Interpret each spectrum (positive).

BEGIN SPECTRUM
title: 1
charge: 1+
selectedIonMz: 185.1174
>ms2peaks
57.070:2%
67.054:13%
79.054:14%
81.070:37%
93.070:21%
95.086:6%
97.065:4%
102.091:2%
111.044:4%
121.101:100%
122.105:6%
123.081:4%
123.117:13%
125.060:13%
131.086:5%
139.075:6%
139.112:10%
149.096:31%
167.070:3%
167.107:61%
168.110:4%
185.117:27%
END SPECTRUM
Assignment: Ion C10H17O3+, likely [M+H]+ of C10H16O3; structure open. (p = 0.94). RT 186 s.
Peak formulas, by exact mass: 67.054: C5H7+ | 79.054: C6H7+ | 81.070: C6H9+ | 93.070: C7H9+ (C3H8O3 lost) | 95.086: C7H11+ (C3H6O3 lost) | 111.044: C6H7O2+ (C4H10O lost) | 123.117: C9H15+ (CH2O3 lost) | 125.060: C7H9O2+ (C3H8O lost) | 131.086: C10H11+ (3 H2O lost) | 139.075: C8H11O2+ (C2H6O lost) | 139.112: C9H15O+ (CH2O2 lost) | 149.096: C10H13O+ (2 H2O lost) | 167.107: C10H15O2+ (H2O lost) | 185.117: C10H17O3+ (precursor)

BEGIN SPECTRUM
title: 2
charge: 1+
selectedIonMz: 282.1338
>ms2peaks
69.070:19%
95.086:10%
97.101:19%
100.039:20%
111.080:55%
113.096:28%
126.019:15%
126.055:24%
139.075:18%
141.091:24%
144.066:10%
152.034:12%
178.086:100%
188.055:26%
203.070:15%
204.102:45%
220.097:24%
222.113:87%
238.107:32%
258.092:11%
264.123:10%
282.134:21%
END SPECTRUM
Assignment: Ion C14H20NO5+, likely [M+H]+ of C14H19NO5; structure open. (p = 0.92). RT 190 s.
Peak formulas, by exact mass: 69.070: C5H9+ | 95.086: C7H11+ | 97.101: C7H13+ | 100.039: C4H6NO2+ | 111.080: C7H11O+ | 113.096: C7H13O+ | 126.019: C5H4NO3+ | 126.055: C6H8NO2+ | 139.075: C8H11O2+ | 141.091: C8H13O2+ | 144.066: C6H10NO3+ | 152.034: C7H6NO3+ | 178.086: C10H12NO2+ | 188.055: C7H10NO5+ (C7H10 lost) | 203.070: C12H11O3+ (C2H9NO2 lost) | 204.102: C12H14NO2+ (C2H6O3 lost) | 220.097: C12H14NO3+ (C2H6O2 lost) | 222.113: C12H16NO3+ (C2H4O2 lost) | 238.107: C12H16NO4+ (C2H4O lost) | 264.123: C14H18NO4+ (H2O lost) | 282.134: C14H20NO5+ (precursor)

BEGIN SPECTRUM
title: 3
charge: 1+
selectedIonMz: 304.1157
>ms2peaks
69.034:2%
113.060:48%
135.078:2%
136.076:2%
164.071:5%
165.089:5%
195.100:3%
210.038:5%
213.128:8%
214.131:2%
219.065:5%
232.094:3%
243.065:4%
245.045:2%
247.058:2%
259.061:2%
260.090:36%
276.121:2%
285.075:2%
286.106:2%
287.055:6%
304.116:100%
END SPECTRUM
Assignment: Ion C14H19NNaO5+, likely [M+Na]+ of C14H19NO5; structure open. (p = 0.92). RT 190 s.
Peak formulas, by exact mass: 113.060: C6H9O2+ | 135.078: C7H12NaO+ | 136.076: C8H10NO+ | 164.071: C9H10NO2+ | 165.089: C8H14NaO2+ | 195.100: C9H16NaO3+ | 210.038: C7H9NNaO5+ (C7H10 lost) | 219.065: C12H11O4+ (C2H8NNaO lost) | 232.094: C11H15NNaO3+ (C3H4O2 lost) | 260.090: C12H15NNaO4+ (C2H4O lost) | 276.121: C13H19NNaO4+ (CO lost) | 304.116: C14H19NNaO5+ (precursor)

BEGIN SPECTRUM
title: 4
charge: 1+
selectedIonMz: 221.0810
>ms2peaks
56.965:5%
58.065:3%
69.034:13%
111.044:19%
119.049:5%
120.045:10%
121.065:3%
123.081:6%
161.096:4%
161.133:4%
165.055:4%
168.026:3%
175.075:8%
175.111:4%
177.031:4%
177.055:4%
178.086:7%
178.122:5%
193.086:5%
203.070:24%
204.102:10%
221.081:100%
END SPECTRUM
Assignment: The ion is C12H13O4+. (p = 1.00). RT 192 s.
Peak formulas, by exact mass: 69.034: C4H5O+ | 111.044: C6H7O2+ | 119.049: C8H7O+ | 121.065: C8H9O+ | 123.081: C8H11O+ (C4H2O3 lost) | 165.055: C9H9O3+ (C3H4O lost) | 175.075: C11H11O2+ (CH2O2 lost) | 177.055: C10H9O3+ (C2H4O lost) | 193.086: C11H13O3+ (CO lost) | 203.070: C12H11O3+ (H2O lost) | 221.081: C12H13O4+ (precursor)

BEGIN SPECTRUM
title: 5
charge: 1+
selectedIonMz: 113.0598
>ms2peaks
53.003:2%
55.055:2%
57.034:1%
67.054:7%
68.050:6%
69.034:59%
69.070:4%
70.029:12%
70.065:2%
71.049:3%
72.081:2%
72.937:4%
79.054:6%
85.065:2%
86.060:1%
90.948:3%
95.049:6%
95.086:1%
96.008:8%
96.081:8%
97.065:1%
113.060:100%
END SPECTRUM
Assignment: The ion is C6H9O2+. (p = 1.00). RT 193 s.
Peak formulas, by exact mass: 67.054: C5H7+ (CH2O2 lost) | 69.034: C4H5O+ (C2H4O lost) | 69.070: C5H9+ (CO2 lost) | 71.049: C4H7O+ (C2H2O lost) | 95.049: C6H7O+ (H2O lost) | 113.060: C6H9O2+ (precursor)
Candidates for C6H10O3 [M+H-H2O]+, with the chance of each: (Hydroxyethyl)methacrylate, C=C(C)C(=O)OCCO: 14% | something else: 86%

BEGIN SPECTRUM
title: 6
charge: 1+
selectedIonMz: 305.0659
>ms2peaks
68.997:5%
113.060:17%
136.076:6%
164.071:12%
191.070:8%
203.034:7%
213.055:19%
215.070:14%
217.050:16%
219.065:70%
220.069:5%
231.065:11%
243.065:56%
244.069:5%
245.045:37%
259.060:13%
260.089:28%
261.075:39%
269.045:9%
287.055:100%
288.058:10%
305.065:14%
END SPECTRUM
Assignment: The ion is C15H13O7+. (p = 1.00). RT 193 s.
Peak formulas, by exact mass: 68.997: C3HO2+ | 191.070: C11H11O3+ | 203.034: C11H7O4+ | 213.055: C13H9O3+ (C2H4O4 lost) | 215.070: C13H11O3+ (C2H2O4 lost) | 217.050: C12H9O4+ (C3H4O3 lost) | 219.065: C12H11O4+ (C3H2O3 lost) | 231.065: C13H11O4+ (C2H2O3 lost) | 243.065: C14H11O4+ (CH2O3 lost) | 245.045: C13H9O5+ (C2H4O2 lost) | 259.060: C14H11O5+ (CH2O2 lost) | 269.045: C15H9O5+ (2 H2O lost) | 287.055: C15H11O6+ (H2O lost) | 305.065: C15H13O7+ (precursor)

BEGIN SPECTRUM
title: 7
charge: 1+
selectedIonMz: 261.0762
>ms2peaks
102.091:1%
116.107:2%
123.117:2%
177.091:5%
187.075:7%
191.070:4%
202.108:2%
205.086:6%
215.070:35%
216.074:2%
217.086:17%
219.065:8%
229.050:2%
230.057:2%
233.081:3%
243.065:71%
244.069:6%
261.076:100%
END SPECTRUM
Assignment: The ion is C14H13O5+. (p = 1.00). RT 193 s.
Peak formulas, by exact mass: 177.091: C11H13O2+ (C3O3 lost) | 187.075: C12H11O2+ (C2H2O3 lost) | 191.070: C11H11O3+ (C3H2O2 lost) | 205.086: C12H13O3+ (C2O2 lost) | 215.070: C13H11O3+ (CH2O2 lost) | 217.086: C13H13O3+ (CO2 lost) | 219.065: C12H11O4+ (C2H2O lost) | 233.081: C13H13O4+ (CO lost) | 243.065: C14H11O4+ (H2O lost) | 261.076: C14H13O5+ (precursor)

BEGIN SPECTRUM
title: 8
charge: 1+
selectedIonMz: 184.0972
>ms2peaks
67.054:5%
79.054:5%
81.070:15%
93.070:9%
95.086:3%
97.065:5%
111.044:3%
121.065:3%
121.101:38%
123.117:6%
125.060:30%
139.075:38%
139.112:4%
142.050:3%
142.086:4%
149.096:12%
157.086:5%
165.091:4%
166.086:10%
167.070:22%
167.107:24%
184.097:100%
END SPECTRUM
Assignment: Ion C9H14NO3+, likely [M+H]+ of C9H13NO3; structure open. (p = 0.92). RT 194 s.
Peak formulas, by exact mass: 67.054: C5H7+ | 79.054: C6H7+ | 81.070: C6H9+ | 93.070: C7H9+ (C2H5NO3 lost) | 95.086: C7H11+ (C2H3NO3 lost) | 97.065: C6H9O+ (C3H5NO2 lost) | 111.044: C6H7O2+ (C3H7NO lost) | 121.065: C8H9O+ (CH5NO2 lost) | 125.060: C7H9O2+ (C2H5NO lost) | 139.075: C8H11O2+ (CH3NO lost) | 142.050: C6H8NO3+ (C3H6 lost) | 142.086: C7H12NO2+ (C2H2O lost) | 157.086: C8H13O3+ (HCN lost) | 166.086: C9H12NO2+ (H2O lost) | 167.070: C9H11O3+ (NH3 lost) | 184.097: C9H14NO3+ (precursor)
Candidates for C9H13NO3 [M+H]+, with the chance of each: 3-Aipta, CC(=O)C1=C(O)C(C(C)C)NC1=O: 20% | something else: 80%

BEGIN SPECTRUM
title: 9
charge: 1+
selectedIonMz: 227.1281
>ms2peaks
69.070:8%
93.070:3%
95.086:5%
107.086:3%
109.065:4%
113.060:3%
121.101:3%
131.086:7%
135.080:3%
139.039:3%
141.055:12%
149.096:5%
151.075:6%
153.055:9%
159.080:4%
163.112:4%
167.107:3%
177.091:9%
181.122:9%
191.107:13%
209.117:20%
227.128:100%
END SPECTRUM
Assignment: Level 3: related to the [M+H]+ ion of 2-((1S)-1-Hydroxypentyl)-4-methoxy-2,3-dihydropyran-6-one, CCCCC(O)C1CC(OC)=CC(=O)O1, with +C (+12.0000 Da). 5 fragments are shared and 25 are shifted. Ion C12H19O4+, neutral C12H18O4. The formula is firmer than the structure. RT 194 s.
Peak formulas, by exact mass: 69.070: C5H9+ | 93.070: C7H9+ | 95.086: C7H11+ | 107.086: C8H11+ | 109.065: C7H9O+ | 113.060: C6H9O2+ | 131.086: C10H11+ (C2H8O4 lost) | 135.080: C9H11O+ (C3H8O3 lost) | 139.039: C7H7O3+ (C5H12O lost) | 141.055: C7H9O3+ (C5H10O lost) | 149.096: C10H13O+ (C2H6O3 lost) | 153.055: C8H9O3+ (C4H10O lost) | 159.080: C11H11O+ (CH8O3 lost) | 163.112: C11H15O+ (CH2O2 + H2O lost) | 167.107: C10H15O2+ (C2H4O2 lost) | 177.091: C11H13O2+ (CH6O2 lost) | 181.122: C11H17O2+ (CH2O2 lost) | 191.107: C12H15O2+ (2 H2O lost) | 209.117: C12H17O3+ (H2O lost) | 227.128: C12H19O4+ (precursor)

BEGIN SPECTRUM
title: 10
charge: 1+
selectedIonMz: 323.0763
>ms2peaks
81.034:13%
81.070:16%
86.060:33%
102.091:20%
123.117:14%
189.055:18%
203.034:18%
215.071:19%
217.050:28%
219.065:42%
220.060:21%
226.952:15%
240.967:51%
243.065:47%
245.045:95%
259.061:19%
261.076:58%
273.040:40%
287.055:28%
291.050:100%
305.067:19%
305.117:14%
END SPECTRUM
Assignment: Ion C15H15O8+, likely [M+H]+ of C15H14O8; structure open. (p = 0.95). RT 194 s.
Peak formulas, by exact mass: 81.034: C5H5O+ | 81.070: C6H9+ | 189.055: C11H9O3+ | 203.034: C11H7O4+ | 215.071: C13H11O3+ | 217.050: C12H9O4+ | 219.065: C12H11O4+ | 243.065: C14H11O4+ (CH4O4 lost) | 245.045: C13H9O5+ (C2H6O3 lost) | 259.061: C14H11O5+ (CH2O2 + H2O lost) | 261.076: C14H13O5+ (CH2O3 lost) | 273.040: C14H9O6+ (CH6O2 lost) | 287.055: C15H11O6+ (2 H2O lost) | 291.050: C14H11O7+ (CH4O lost) | 305.067: C15H13O7+ (H2O lost)
Candidates for C15H14O8 [M+H]+, with the chance of each: COc1cc(O)c(C(=O)O)c(C2=CC(=O)OC2(C)CC(=O)O)c1: 19% | COc1cc(O)c2c(c1)C1(CC(=O)O)OC(=O)CC1(C)OC2=O: 6% | Altenuic acid IV, COc1cc(O)c(C(=O)O)c(C(=CC(=O)O)C(C)=CC(=O)O)c1: 6% | COc1cc(O)c2c(c1)C(=CC(=O)O)C(C)(CC(=O)O)OC2=O: 4% | something else: 65%

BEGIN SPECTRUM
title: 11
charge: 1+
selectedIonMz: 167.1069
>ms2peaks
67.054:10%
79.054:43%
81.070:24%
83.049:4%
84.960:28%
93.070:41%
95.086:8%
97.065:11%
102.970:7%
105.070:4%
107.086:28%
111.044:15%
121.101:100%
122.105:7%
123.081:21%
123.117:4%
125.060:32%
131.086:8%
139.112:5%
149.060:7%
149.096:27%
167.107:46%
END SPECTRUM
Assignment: The ion is C10H15O2+. (p = 1.00). RT 196 s.
Peak formulas, by exact mass: 67.054: C5H7+ | 79.054: C6H7+ (C4H8O2 lost) | 81.070: C6H9+ (C4H6O2 lost) | 83.049: C5H7O+ (C5H8O lost) | 93.070: C7H9+ (C3H6O2 lost) | 95.086: C7H11+ (C3H4O2 lost) | 97.065: C6H9O+ (C4H6O lost) | 105.070: C8H9+ (C2H6O2 lost) | 107.086: C8H11+ (C2H4O2 lost) | 111.044: C6H7O2+ (C4H8 lost) | 123.081: C8H11O+ (C2H4O lost) | 123.117: C9H15+ (CO2 lost) | 125.060: C7H9O2+ (C3H6 lost) | 131.086: C10H11+ (2 H2O lost) | 139.112: C9H15O+ (CO lost) | 149.096: C10H13O+ (H2O lost) | 167.107: C10H15O2+ (precursor)

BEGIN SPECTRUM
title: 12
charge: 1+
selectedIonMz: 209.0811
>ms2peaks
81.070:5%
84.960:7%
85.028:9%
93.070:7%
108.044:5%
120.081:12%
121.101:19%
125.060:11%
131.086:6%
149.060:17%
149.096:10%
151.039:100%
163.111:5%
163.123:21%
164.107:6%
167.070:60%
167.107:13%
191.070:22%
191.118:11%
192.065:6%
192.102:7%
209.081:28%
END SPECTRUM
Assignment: Formula only (level 4): ion C11H13O4+; adduct uncertain. RT 197 s.
Peak formulas, by exact mass: 81.070: C6H9+ | 85.028: C4H5O2+ | 93.070: C7H9+ | 125.060: C7H9O2+ (C4H4O2 lost) | 131.086: C10H11+ (CH2O4 lost) | 149.060: C9H9O2+ (C2H4O2 lost) | 151.039: C8H7O3+ (C3H6O lost) | 167.070: C9H11O3+ (C2H2O lost) | 191.070: C11H11O3+ (H2O lost) | 209.081: C11H13O4+ (precursor)

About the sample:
Organism: Alternaria
MS platform: Q Exactive
Material: fungal culture extract
Method: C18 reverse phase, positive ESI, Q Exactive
Time: 3 weeks
Extract: ethyl acetate
Title: Chemical and Genetic Fungal Diversity
